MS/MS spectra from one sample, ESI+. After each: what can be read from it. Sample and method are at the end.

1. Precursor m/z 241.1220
[213.1276, 1.000] C15H17O+ (loss of CO); [185.1328, 0.499] C14H17+ (loss of C2O2); [241.1225, 0.476] precursor; [69.0337, 0.236] C4H5O+; [143.0858, 0.164] C11H11+ (loss of C5H6O2); [171.0807, 0.163] C12H11O+ (loss of C4H6O); [171.1171, 0.128] C13H15+ (loss of C3H2O2); [157.1015, 0.092] C12H13+ (loss of C4H4O2); [105.0701, 0.090] C8H9+; [91.0544, 0.084] C7H7+
[213.1638, 0.075]; [69.0701, 0.074] C5H9+; [195.1172, 0.071] C15H15+ (loss of CH2O2); [185.0964, 0.061] C13H13O+ (loss of C3H4O); [129.0701, 0.041] C10H9+; [223.1487, 0.033]; [169.1012, 0.032]; [199.1124, 0.031]
-> The ion is C16H17O2+. Confidence 1.00. Retention 19.4 min.

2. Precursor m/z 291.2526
[89.0599, 1.000]; [85.1013, 0.383] C6H13+; [57.0702, 0.365] C4H9+; [71.0857, 0.301] C5H11+; [95.0858, 0.185] C7H11+; [135.1171, 0.118] C10H15+; [273.1847, 0.113]; [81.0702, 0.111] C6H9+; [109.1015, 0.111] C8H13+; [107.0858, 0.110] C8H11+
[123.1169, 0.106] C9H15+; [249.1848, 0.102]; [133.0863, 0.096]; [273.2222, 0.092]; [97.1014, 0.089] C7H13+; [147.1173, 0.084] C11H15+; [151.0969, 0.081] C6H15O4+; [255.2116, 0.081]; [163.1484, 0.073]; [69.0701, 0.067] C5H9+
[291.2486, 0.067]; [119.0858, 0.064] C9H11+; [133.1016, 0.064] C10H13+; [121.1015, 0.061] C9H13+; [273.1481, 0.060]; [149.1329, 0.060] C11H17+; [149.0965, 0.058]; [111.0807, 0.056] C7H11O+
-> Likely formula C16H34O4 ([M+H]+, ion C16H35O4+). Confidence 0.97. Retention 19.9 min.
Candidates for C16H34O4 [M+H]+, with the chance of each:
0.43 2-[2-(2-decoxyethoxy)ethoxy]ethanol, CCCCCCCCCCOCCOCCOCCO
0.57 something else

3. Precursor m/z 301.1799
[143.0858, 1.000] C11H11+; [157.1014, 0.368] C12H13+; [301.1787, 0.263] precursor; [241.1589, 0.248] C17H21O+ (loss of C2H4O2); [171.1171, 0.189] C13H15+; [213.1640, 0.117] C16H21+ (loss of C3H4O3); [171.0807, 0.094] C12H11O+; [69.0700, 0.073] C5H9+; [187.1120, 0.069] C13H15O+; [223.1482, 0.056] C17H19+ (loss of C2H6O3)
[283.2052, 0.055]; [255.2107, 0.051]; [119.0856, 0.047] C9H11+; [109.1014, 0.046] C8H13+; [173.0963, 0.046] C12H13O+; [95.0858, 0.046] C7H11+; [269.1535, 0.045] C18H21O2+ (loss of CH4O); [227.1433, 0.040]; [287.1642, 0.038]; [185.1324, 0.038]
[129.0698, 0.038]; [199.1484, 0.037]; [283.1687, 0.036]; [121.1015, 0.033]; [133.1014, 0.033]; [131.0856, 0.033]; [241.1955, 0.030]; [105.0701, 0.030]
-> The ion is C19H25O3+. Confidence 0.99. Retention 19.4 min.

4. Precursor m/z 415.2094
[415.2093, 1.000] precursor; [289.0687, 0.165] C13H14NaO6+; [141.0525, 0.107] C5H10NaO3+; [315.1574, 0.072] C17H24NaO4+; [171.0054, 0.033]; [357.1479, 0.031]; [303.0846, 0.025] C14H16NaO6+; [279.1335, 0.025]; [383.2199, 0.023]; [95.0858, 0.023] C7H11+
[397.2726, 0.023]; [62.9820, 0.023]; [123.0420, 0.018] C5H8NaO2+; [383.2536, 0.018]; [89.0599, 0.017]; [135.1170, 0.015] C10H15+; [189.0157, 0.015] C8H6NaO4+; [159.1172, 0.014] C12H15+; [81.0701, 0.013] C6H9+; [397.2385, 0.013]
[218.2107, 0.013]; [109.1012, 0.011] C8H13+; [353.9350, 0.011]; [298.7422, 0.011]; [336.9612, 0.011]; [173.1321, 0.011] C13H17+; [372.4046, 0.011]; [121.1017, 0.010] C9H13+
-> Likely formula C22H32O6 ([M+Na]+, ion C22H32NaO6+). Confidence 0.91. Retention 19.7 min.

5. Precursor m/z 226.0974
[226.0977, 1.000] precursor; [120.0558, 0.306] C6H6N3+ from *n1nc2ccccc2n1; [107.0493, 0.160] C7H7O+ from *c1cc(C)ccc1O; [91.0543, 0.035] C7H7+; [183.0682, 0.017]; [79.0543, 0.016] C6H7+; [170.1042, 0.014]
-> Drometrizole, Cc1ccc(O)c(-n2nc3ccccc3n2)c1; C13H11N3O, [M+H]+. No standard was run. Likely class: Azoles. Confidence 0.94. Retention 20.2 min.
Candidates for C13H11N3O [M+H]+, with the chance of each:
0.94 Drometrizole, Cc1ccc(O)c(-n2nc3ccccc3n2)c1
0.06 something else

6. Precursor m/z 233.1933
[57.0702, 1.000] C4H9+; [71.0857, 0.729] C5H11+; [233.1935, 0.653] precursor; [65.0058, 0.398] CH5OS+; [85.1014, 0.363] C6H13+
-> Likely formula C13H28OS ([M+H]+, ion C13H29OS+). Confidence 0.98. Retention 20.0 min.
Candidates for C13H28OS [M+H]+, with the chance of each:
0.47 1-methylsulfinyldodecane, CCCCCCCCCCCCS(C)=O
0.53 something else

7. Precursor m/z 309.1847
[131.0857, 1.000] C10H11+; [105.0701, 0.914] C8H9+; [91.0544, 0.643] C7H7+; [145.1014, 0.576] C11H13+; [309.1838, 0.216] precursor; [157.1014, 0.179] C12H13+; [263.1432, 0.156] C19H19O+ (loss of C2H6O); [171.1171, 0.146] C13H15+; [143.0856, 0.127] C11H11+; [277.1588, 0.121] C20H21O+ (loss of CH4O)
[117.0701, 0.089] C9H9+; [249.1645, 0.073] C19H21+ (loss of C2H4O2); [119.0858, 0.061] C9H11+; [173.0964, 0.043] C12H13O+; [90.9768, 0.042]; [245.1326, 0.039]; [259.2428, 0.030]
-> The ion is C21H25O2+. Confidence 1.00. Retention 20.2 min.

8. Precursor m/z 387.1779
[387.1768, 1.000] precursor; [261.0372, 0.297] C11H10NaO6+; [355.1323, 0.135]; [315.1569, 0.113] C17H24NaO4+ (loss of C3H4O2); [369.2431, 0.067]; [113.0211, 0.053] C3H6NaO3+; [71.0857, 0.053] C5H11+; [327.2310, 0.050]; [171.0057, 0.046]; [95.0856, 0.041] C7H11+
[355.0695, 0.038]; [369.2046, 0.036]; [85.1013, 0.036] C6H13+; [355.2267, 0.034]; [91.0575, 0.033]; [109.1015, 0.031] C8H13+; [208.8672, 0.030]; [189.0158, 0.027] C8H6NaO4+; [285.0102, 0.027]; [81.0701, 0.026] C6H9+
[133.1013, 0.025] C10H13+; [107.0856, 0.024] C8H11+; [62.9820, 0.023]; [123.1169, 0.023] C9H15+; [341.2472, 0.023]; [208.8771, 0.023]; [369.1474, 0.022]; [121.1013, 0.021] C9H13+
-> The ion is C20H28NaO6+. Confidence 0.94. Retention 19.4 min.

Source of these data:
Acquired on: Q Exactive HF
Sample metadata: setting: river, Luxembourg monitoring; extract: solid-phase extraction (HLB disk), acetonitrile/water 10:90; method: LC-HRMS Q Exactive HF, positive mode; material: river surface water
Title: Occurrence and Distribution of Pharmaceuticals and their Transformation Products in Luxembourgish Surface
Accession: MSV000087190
